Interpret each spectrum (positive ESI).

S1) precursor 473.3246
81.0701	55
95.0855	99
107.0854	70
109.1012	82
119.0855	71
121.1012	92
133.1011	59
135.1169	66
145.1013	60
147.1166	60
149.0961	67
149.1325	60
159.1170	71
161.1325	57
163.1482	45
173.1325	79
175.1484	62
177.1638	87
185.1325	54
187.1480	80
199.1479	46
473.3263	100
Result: Level 3: related to the [M+H-H2O]+ ion of Asiatic Acid, CC1CCC2(C(=O)O)CCC3(C)C(=CCC4C5(C)CC(O)C(O)C(C)(CO)C5CCC43C)C2C1C, with +O -CH2 (+1.9793 Da). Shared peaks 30, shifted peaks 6. That gives C29H45O5+. The scaffold is a hypothesis. tR 4.6 min.
Peak formulas, by exact mass: m/z 81.0701 C6H9+; m/z 95.0855 C7H11+; m/z 107.0854 C8H11+; m/z 109.1012 C8H13+; m/z 119.0855 C9H11+; m/z 135.1169 C10H15+; m/z 145.1013 C11H13+; m/z 147.1166 C11H15+; m/z 149.0961 C10H13O+; m/z 149.1325 C11H17+; m/z 159.1170 C12H15+; m/z 161.1325 C12H17+; m/z 163.1482 C12H19+; m/z 173.1325 C13H17+; m/z 175.1484 C13H19+; m/z 177.1638 C13H21+; m/z 187.1480 C14H19+; m/z 199.1479 C15H19+; m/z 473.3263 C29H45O5+ precursor

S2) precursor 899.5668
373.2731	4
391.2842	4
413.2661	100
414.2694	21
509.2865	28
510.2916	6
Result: No confident match or formula. tR 4.7 min.

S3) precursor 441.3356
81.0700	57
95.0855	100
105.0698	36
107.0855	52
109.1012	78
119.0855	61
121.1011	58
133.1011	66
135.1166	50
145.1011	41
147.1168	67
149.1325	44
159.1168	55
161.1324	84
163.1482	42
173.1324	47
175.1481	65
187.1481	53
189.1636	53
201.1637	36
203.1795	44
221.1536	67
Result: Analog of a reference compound (CC(=CCCC(C)C1CCC2(C)C3=CCC4C(C)(C)C(=O)CCC4(C)C3CCC12C)C(=O)O); mass difference -14.0157, -CH2. 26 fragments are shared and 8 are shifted. That gives C29H44O3 ([M+H]+). Most simply one CH2 fewer (demethylated form or lower homolog), position undetermined. The formula is firmer than the structure. tR 4.6 min.
Peak formulas, by exact mass: m/z 81.0700 C6H9+; m/z 95.0855 C7H11+; m/z 105.0698 C8H9+; m/z 107.0855 C8H11+; m/z 109.1012 C8H13+; m/z 119.0855 C9H11+; m/z 135.1166 C10H15+; m/z 145.1011 C11H13+; m/z 147.1168 C11H15+; m/z 149.1325 C11H17+; m/z 159.1168 C12H15+; m/z 161.1324 C12H17+; m/z 163.1482 C12H19+; m/z 173.1324 C13H17+; m/z 175.1481 C13H19+; m/z 187.1481 C14H19+; m/z 189.1636 C14H21+; m/z 201.1637 C15H21+; m/z 203.1795 C15H23+; m/z 221.1536 C14H21O2+

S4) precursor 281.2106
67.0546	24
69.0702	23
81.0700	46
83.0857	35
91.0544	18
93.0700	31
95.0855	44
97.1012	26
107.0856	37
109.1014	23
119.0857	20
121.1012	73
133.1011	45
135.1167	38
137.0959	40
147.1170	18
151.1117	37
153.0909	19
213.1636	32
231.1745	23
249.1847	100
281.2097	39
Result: Composition C17H29O3+; not identified further. (p = 1.00). tR 4.5 min.
Peak formulas, by exact mass: m/z 67.0546 C5H7+; m/z 69.0702 C5H9+; m/z 81.0700 C6H9+; m/z 83.0857 C6H11+ loss of C11H18O3; m/z 91.0544 C7H7+ loss of C10H22O3; m/z 93.0700 C7H9+ loss of C10H20O3; m/z 95.0855 C7H11+ loss of C10H18O3; m/z 97.1012 C7H13+ loss of C10H16O3; m/z 107.0856 C8H11+ loss of C9H18O3; m/z 109.1014 C8H13+ loss of C9H16O3; m/z 119.0857 C9H11+ loss of C8H18O3; m/z 135.1167 C10H15+ loss of C7H14O3; m/z 137.0959 C9H13O+ loss of C8H16O2; m/z 147.1170 C11H15+ loss of C6H14O3; m/z 151.1117 C10H15O+ loss of C7H14O2; m/z 153.0909 C9H13O2+ loss of C8H16O; m/z 213.1636 C16H21+ loss of CH8O3; m/z 231.1745 C16H23O+ loss of CH6O2; m/z 249.1847 C16H25O2+ loss of CH4O; m/z 281.2097 C17H29O3+ precursor

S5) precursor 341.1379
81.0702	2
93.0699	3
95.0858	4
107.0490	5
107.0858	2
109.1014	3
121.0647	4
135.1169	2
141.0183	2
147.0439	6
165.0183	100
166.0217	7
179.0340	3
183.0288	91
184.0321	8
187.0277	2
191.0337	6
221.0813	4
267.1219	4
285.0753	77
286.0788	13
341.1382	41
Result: Formula C20H20O5, ion [M+H]+. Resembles 8-Prenylnaringenin (CC(C)=CCc1c(O)cc(O)c2c1OC(c1ccc(O)cc1)CC2=O) but not peak for peak; possibly an isomer. Ambiguous: 6-Prenylnaringenin (CC(C)=CCc1c(O)cc2c(c1O)C(=O)CC(c1ccc(O)cc1)O2) fits too. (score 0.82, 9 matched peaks). tR 4.6 min.
Peak formulas, by exact mass: m/z 107.0490 C7H7O+; m/z 121.0647 C8H9O+; m/z 147.0439 C9H7O2+ loss of C11H14O3; m/z 165.0183 C8H5O4+ loss of C12H16O; m/z 179.0340 C9H7O4+ loss of C11H14O; m/z 183.0288 C8H7O5+ loss of C12H14; m/z 191.0337 C10H7O4+ loss of C10H14O; m/z 221.0813 C12H13O4+ loss of C8H8O; m/z 285.0753 C16H13O5+ loss of C4H8; m/z 341.1382 C20H21O5+ precursor

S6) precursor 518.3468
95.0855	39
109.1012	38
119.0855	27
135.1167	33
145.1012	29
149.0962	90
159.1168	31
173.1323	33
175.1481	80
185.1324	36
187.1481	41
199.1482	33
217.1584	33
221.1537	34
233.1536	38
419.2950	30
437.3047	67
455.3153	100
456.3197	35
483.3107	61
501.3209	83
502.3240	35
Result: Ion C30H48NO6+, likely [M+NH4]+ of C30H44O6; structure open. (p = 0.99). tR 4.7 min.
Peak formulas, by exact mass: m/z 95.0855 C7H11+; m/z 109.1012 C8H13+; m/z 119.0855 C9H11+; m/z 135.1167 C10H15+; m/z 145.1012 C11H13+; m/z 149.0962 C10H13O+; m/z 159.1168 C12H15+; m/z 173.1323 C13H17+; m/z 175.1481 C13H19+; m/z 185.1324 C14H17+; m/z 187.1481 C14H19+; m/z 199.1482 C15H19+; m/z 217.1584 C15H21O+; m/z 221.1537 C14H21O2+; m/z 233.1536 C15H21O2+; m/z 419.2950 C29H39O2+ loss of CH9NO4; m/z 437.3047 C29H41O3+ loss of CH7NO3; m/z 455.3153 C29H43O4+ loss of CH5NO2; m/z 483.3107 C30H43O5+ loss of H2O + NH3; m/z 501.3209 C30H45O6+ loss of NH3

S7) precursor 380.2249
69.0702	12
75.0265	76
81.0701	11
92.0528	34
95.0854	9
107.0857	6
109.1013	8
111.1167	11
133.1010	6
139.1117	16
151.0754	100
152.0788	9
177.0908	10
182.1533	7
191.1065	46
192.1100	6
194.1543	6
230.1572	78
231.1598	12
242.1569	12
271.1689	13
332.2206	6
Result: Ion C21H34NO3S+, likely [M+H]+ of C21H33NO3S; structure open. (p = 0.99). tR 4.7 min.
Ranked candidates for C21H33NO3S [M+H]+: 0.21 CSCCNC(=O)C(C)CCCC1(C)CCc2cc(O)c(C)c(C)c2O1 (in silico); 0.79 something else
Peak formulas, by exact mass: m/z 69.0702 C5H9+; m/z 75.0265 C3H7S+; m/z 81.0701 C6H9+; m/z 92.0528 C3H10NS+; m/z 95.0854 C7H11+; m/z 107.0857 C8H11+; m/z 109.1013 C8H13+; m/z 111.1167 C8H15+; m/z 139.1117 C9H15O+; m/z 151.0754 C9H11O2+; m/z 177.0908 C11H13O2+; m/z 182.1533 C11H20NO+ loss of C10H14O2S; m/z 191.1065 C12H15O2+ loss of C9H19NOS; m/z 194.1543 C12H20NO+ loss of C9H14O2S; m/z 230.1572 C12H24NOS+ loss of C9H10O2; m/z 242.1569 C13H24NOS+ loss of C8H10O2; m/z 271.1689 C18H23O2+ loss of C3H11NOS; m/z 332.2206 C20H30NO3+ loss of CH4S

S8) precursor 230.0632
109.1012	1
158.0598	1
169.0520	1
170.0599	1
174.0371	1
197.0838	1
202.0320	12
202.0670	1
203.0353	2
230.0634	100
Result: Ion C13H12NOS+, likely [M+H]+ of C13H11NOS; structure open. (p = 0.91). tR 4.6 min.
Ranked candidates for C13H11NOS [M+H]+: 0.13 CCN1C(=O)c2cccc3c(S)ccc1c23 (in silico); 0.87 something else
Peak formulas, by exact mass: m/z 158.0598 C10H8NO+ loss of C3H4S; m/z 170.0599 C11H8NO+ loss of C2H4S; m/z 174.0371 C10H8NS+ loss of C3H4O; m/z 202.0320 C11H8NOS+ loss of C2H4; m/z 230.0634 C13H12NOS+ precursor

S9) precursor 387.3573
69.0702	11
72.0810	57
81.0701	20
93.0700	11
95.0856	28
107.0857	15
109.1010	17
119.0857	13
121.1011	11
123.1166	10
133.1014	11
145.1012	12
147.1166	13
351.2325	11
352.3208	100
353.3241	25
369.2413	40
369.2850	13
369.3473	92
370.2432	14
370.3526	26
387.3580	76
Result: Ion C22H47N2O3+, likely [M+H]+ of C22H46N2O3; structure open. (p = 0.90). tR 4.5 min.
Peak formulas, by exact mass: m/z 69.0702 C5H9+; m/z 72.0810 C4H10N+; m/z 81.0701 C6H9+; m/z 93.0700 C7H9+; m/z 95.0856 C7H11+; m/z 107.0857 C8H11+; m/z 109.1010 C8H13+; m/z 119.0857 C9H11+; m/z 123.1166 C9H15+; m/z 145.1012 C11H13+; m/z 147.1166 C11H15+; m/z 352.3208 C22H42NO2+ loss of H2O + NH3; m/z 369.3473 C22H45N2O2+ loss of H2O; m/z 387.3580 C22H47N2O3+ precursor

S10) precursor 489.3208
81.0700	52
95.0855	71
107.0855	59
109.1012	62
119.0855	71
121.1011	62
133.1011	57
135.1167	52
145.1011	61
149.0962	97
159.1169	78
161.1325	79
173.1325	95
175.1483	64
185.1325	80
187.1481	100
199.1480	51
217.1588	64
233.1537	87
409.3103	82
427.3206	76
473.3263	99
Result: Composition C29H45O6+; not identified further. This ion alone may not settle the call. (p = 0.94). tR 4.5 min.
Peak formulas, by exact mass: m/z 81.0700 C6H9+; m/z 95.0855 C7H11+; m/z 107.0855 C8H11+; m/z 109.1012 C8H13+; m/z 119.0855 C9H11+; m/z 135.1167 C10H15+; m/z 145.1011 C11H13+; m/z 149.0962 C10H13O+; m/z 159.1169 C12H15+; m/z 161.1325 C12H17+; m/z 173.1325 C13H17+; m/z 175.1483 C13H19+; m/z 185.1325 C14H17+; m/z 187.1481 C14H19+; m/z 199.1480 C15H19+; m/z 217.1588 C15H21O+; m/z 233.1537 C15H21O2+; m/z 409.3103 C28H41O2+ loss of CH4O4; m/z 427.3206 C28H43O3+ loss of CH2O3

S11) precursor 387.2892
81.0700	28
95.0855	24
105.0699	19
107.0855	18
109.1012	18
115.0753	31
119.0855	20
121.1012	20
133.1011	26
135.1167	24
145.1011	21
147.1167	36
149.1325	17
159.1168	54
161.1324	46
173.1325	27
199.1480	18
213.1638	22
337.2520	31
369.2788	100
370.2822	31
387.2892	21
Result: Composition C25H39O3+; not identified further. (p = 1.00). tR 4.6 min.
Peak formulas, by exact mass: m/z 81.0700 C6H9+; m/z 95.0855 C7H11+; m/z 105.0699 C8H9+; m/z 107.0855 C8H11+; m/z 109.1012 C8H13+; m/z 115.0753 C6H11O2+; m/z 119.0855 C9H11+; m/z 135.1167 C10H15+; m/z 145.1011 C11H13+; m/z 147.1167 C11H15+; m/z 149.1325 C11H17+; m/z 159.1168 C12H15+; m/z 161.1324 C12H17+; m/z 173.1325 C13H17+; m/z 199.1480 C15H19+ loss of C10H20O3; m/z 213.1638 C16H21+ loss of C9H18O3; m/z 337.2520 C24H33O+ loss of CH6O2; m/z 369.2788 C25H37O2+ loss of H2O; m/z 387.2892 C25H39O3+ precursor

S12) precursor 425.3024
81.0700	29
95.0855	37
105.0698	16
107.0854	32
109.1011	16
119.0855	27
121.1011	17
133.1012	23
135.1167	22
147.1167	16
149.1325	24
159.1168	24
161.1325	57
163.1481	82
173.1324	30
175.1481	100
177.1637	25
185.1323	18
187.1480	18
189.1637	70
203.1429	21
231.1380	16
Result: Composition C28H41O3+; not identified further. (p = 1.00). tR 4.7 min.
Peak formulas, by exact mass: m/z 81.0700 C6H9+; m/z 95.0855 C7H11+; m/z 105.0698 C8H9+; m/z 107.0854 C8H11+; m/z 109.1011 C8H13+; m/z 119.0855 C9H11+; m/z 135.1167 C10H15+; m/z 147.1167 C11H15+; m/z 149.1325 C11H17+; m/z 159.1168 C12H15+; m/z 161.1325 C12H17+; m/z 163.1481 C12H19+; m/z 173.1324 C13H17+; m/z 175.1481 C13H19+; m/z 177.1637 C13H21+; m/z 185.1323 C14H17+; m/z 187.1480 C14H19+; m/z 189.1637 C14H21+; m/z 203.1429 C14H19O+; m/z 231.1380 C15H19O2+ loss of C13H22O

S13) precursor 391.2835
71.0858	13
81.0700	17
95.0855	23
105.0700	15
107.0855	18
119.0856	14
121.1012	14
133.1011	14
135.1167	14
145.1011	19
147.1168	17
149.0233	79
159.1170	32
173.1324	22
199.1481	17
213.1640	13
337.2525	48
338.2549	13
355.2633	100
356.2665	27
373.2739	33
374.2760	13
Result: Composition C24H39O4+; not identified further. (p = 1.00). tR 4.7 min.
Peak formulas, by exact mass: m/z 71.0858 C5H11+; m/z 81.0700 C6H9+; m/z 95.0855 C7H11+; m/z 105.0700 C8H9+; m/z 107.0855 C8H11+; m/z 119.0856 C9H11+; m/z 135.1167 C10H15+; m/z 145.1011 C11H13+; m/z 147.1168 C11H15+; m/z 149.0233 C8H5O3+; m/z 159.1170 C12H15+; m/z 173.1324 C13H17+; m/z 199.1481 C15H19+ loss of C9H20O4; m/z 213.1640 C16H21+ loss of C8H18O4; m/z 337.2525 C24H33O+ loss of 3 H2O; m/z 355.2633 C24H35O2+ loss of 2 H2O; m/z 373.2739 C24H37O3+ loss of H2O

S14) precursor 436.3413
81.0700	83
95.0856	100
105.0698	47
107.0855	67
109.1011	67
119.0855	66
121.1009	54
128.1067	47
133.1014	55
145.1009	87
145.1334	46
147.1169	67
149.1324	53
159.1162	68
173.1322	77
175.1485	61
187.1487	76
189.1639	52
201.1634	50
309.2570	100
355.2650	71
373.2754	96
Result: Composition C26H46NO4+; not identified further. (p = 0.99). tR 4.7 min.
Peak formulas, by exact mass: m/z 81.0700 C6H9+; m/z 95.0856 C7H11+; m/z 105.0698 C8H9+; m/z 107.0855 C8H11+; m/z 109.1011 C8H13+; m/z 119.0855 C9H11+; m/z 145.1009 C11H13+; m/z 147.1169 C11H15+; m/z 149.1324 C11H17+; m/z 159.1162 C12H15+; m/z 173.1322 C13H17+; m/z 175.1485 C13H19+; m/z 187.1487 C14H19+; m/z 189.1639 C14H21+; m/z 201.1634 C15H21+; m/z 309.2570 C23H33+ loss of C3H13NO4; m/z 355.2650 C24H35O2+ loss of C2H11NO2; m/z 373.2754 C24H37O3+ loss of C2H9NO

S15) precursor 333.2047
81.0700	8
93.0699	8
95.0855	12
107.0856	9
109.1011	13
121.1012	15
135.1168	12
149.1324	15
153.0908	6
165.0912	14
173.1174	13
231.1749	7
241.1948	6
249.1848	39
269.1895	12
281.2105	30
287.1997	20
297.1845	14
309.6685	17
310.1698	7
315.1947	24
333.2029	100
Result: No confident match or formula. tR 4.5 min.

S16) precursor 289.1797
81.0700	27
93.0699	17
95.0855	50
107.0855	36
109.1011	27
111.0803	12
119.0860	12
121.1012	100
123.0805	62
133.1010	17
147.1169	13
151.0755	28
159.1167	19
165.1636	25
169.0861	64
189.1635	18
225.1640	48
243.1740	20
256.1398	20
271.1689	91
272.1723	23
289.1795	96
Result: Composition C18H25O3+; not identified further. (p = 0.99). tR 4.7 min.
Peak formulas, by exact mass: m/z 81.0700 C6H9+; m/z 93.0699 C7H9+ loss of C11H16O3; m/z 95.0855 C7H11+ loss of C11H14O3; m/z 107.0855 C8H11+ loss of C10H14O3; m/z 109.1011 C8H13+ loss of C10H12O3; m/z 111.0803 C7H11O+ loss of C11H14O2; m/z 119.0860 C9H11+ loss of C9H14O3; m/z 123.0805 C8H11O+ loss of C10H14O2; m/z 147.1169 C11H15+ loss of C7H10O3; m/z 151.0755 C9H11O2+ loss of C9H14O; m/z 159.1167 C12H15+ loss of C6H10O3; m/z 165.1636 C12H21+ loss of C6H4O3; m/z 169.0861 C9H13O3+ loss of C9H12; m/z 189.1635 C14H21+ loss of C4H4O3; m/z 225.1640 C17H21+ loss of CH2O2 + H2O; m/z 243.1740 C17H23O+ loss of CH2O2; m/z 271.1689 C18H23O2+ loss of H2O; m/z 289.1795 C18H25O3+ precursor

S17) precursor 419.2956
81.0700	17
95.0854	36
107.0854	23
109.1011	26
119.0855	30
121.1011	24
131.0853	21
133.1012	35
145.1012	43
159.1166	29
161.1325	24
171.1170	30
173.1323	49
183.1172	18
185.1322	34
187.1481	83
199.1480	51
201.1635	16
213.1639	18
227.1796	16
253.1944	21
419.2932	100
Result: Composition C29H39O2+; not identified further. (p = 0.91). tR 4.7 min.
Peak formulas, by exact mass: m/z 81.0700 C6H9+; m/z 95.0854 C7H11+; m/z 107.0854 C8H11+; m/z 109.1011 C8H13+; m/z 119.0855 C9H11+; m/z 131.0853 C10H11+; m/z 145.1012 C11H13+; m/z 159.1166 C12H15+; m/z 161.1325 C12H17+; m/z 171.1170 C13H15+; m/z 173.1323 C13H17+; m/z 183.1172 C14H15+; m/z 185.1322 C14H17+; m/z 187.1481 C14H19+; m/z 199.1480 C15H19+; m/z 201.1635 C15H21+; m/z 213.1639 C16H21+; m/z 227.1796 C17H23+ loss of C12H16O2; m/z 253.1944 C19H25+ loss of C10H14O2; m/z 419.2932 C29H39O2+ precursor

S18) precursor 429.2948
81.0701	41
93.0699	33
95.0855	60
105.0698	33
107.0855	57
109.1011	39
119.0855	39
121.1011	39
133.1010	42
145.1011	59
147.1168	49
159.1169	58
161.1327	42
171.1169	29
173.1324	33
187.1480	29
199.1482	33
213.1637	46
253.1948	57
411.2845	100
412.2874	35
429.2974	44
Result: The ion is best explained as C25H42NaO4+. tR 4.6 min.
Peak formulas, by exact mass: m/z 81.0701 C6H9+; m/z 93.0699 C7H9+; m/z 95.0855 C7H11+; m/z 105.0698 C8H9+; m/z 107.0855 C8H11+; m/z 109.1011 C8H13+; m/z 119.0855 C9H11+; m/z 145.1011 C11H13+; m/z 147.1168 C11H15+; m/z 159.1169 C12H15+; m/z 161.1327 C12H17+; m/z 171.1169 C13H15+; m/z 173.1324 C13H17+; m/z 187.1480 C14H19+; m/z 199.1482 C15H19+; m/z 213.1637 C16H21+; m/z 411.2845 C25H40NaO3+ loss of H2O; m/z 429.2974 C25H42NaO4+ precursor

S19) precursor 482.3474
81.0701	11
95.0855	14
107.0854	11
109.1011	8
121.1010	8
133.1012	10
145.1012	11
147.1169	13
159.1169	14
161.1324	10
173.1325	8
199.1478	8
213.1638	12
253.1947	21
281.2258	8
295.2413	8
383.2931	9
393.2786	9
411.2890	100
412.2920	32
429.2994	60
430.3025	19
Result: Ion C27H48NO6+, likely [M+NH4]+ of C27H44O6; structure open. (p = 0.99). tR 4.6 min.
Peak formulas, by exact mass: m/z 81.0701 C6H9+; m/z 95.0855 C7H11+; m/z 107.0854 C8H11+; m/z 109.1011 C8H13+; m/z 145.1012 C11H13+; m/z 147.1169 C11H15+; m/z 159.1169 C12H15+; m/z 161.1324 C12H17+; m/z 173.1325 C13H17+; m/z 199.1478 C15H19+; m/z 213.1638 C16H21+; m/z 253.1947 C19H25+; m/z 383.2931 C26H39O2+ loss of CH9NO4; m/z 393.2786 C27H37O2+ loss of H11NO4; m/z 411.2890 C27H39O3+ loss of H9NO3; m/z 429.2994 C27H41O4+ loss of 2 H2O + NH3

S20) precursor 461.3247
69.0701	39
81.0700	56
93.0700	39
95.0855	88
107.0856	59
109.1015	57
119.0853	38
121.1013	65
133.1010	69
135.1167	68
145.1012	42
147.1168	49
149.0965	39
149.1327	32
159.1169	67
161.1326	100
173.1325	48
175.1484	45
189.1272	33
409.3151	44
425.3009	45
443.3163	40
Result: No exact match. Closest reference: a known compound, CC(CCC(=O)O)C1CCC2C3CC(=O)C4CC(O)CCC4(C)C3CCC12C ([M+H]+ 391.2843), shifted by +70.0419 (+C4H6O). (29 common, 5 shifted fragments) Ion C28H45O5+, neutral C28H44O5. Treat the relationship as a lead only. tR 4.6 min.
Peak formulas, by exact mass: m/z 69.0701 C5H9+; m/z 81.0700 C6H9+; m/z 93.0700 C7H9+; m/z 95.0855 C7H11+; m/z 107.0856 C8H11+; m/z 109.1015 C8H13+; m/z 119.0853 C9H11+; m/z 135.1167 C10H15+; m/z 145.1012 C11H13+; m/z 147.1168 C11H15+; m/z 149.0965 C10H13O+; m/z 149.1327 C11H17+; m/z 159.1169 C12H15+; m/z 161.1326 C12H17+; m/z 173.1325 C13H17+; m/z 175.1484 C13H19+; m/z 189.1272 C13H17O+; m/z 443.3163 C28H43O4+ loss of H2O

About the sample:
Species: Mus musculus
Mass spectrometer: Q Exactive
Study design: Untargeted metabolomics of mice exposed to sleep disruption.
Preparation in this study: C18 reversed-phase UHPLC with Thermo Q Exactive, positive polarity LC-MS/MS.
Method: C18 reversed-phase UHPLC, positive mode, Q Exactive
Strain: C57BL/6N
Treatment: sleep disruption (group not specified)
Dataset: ONR MouseStudy
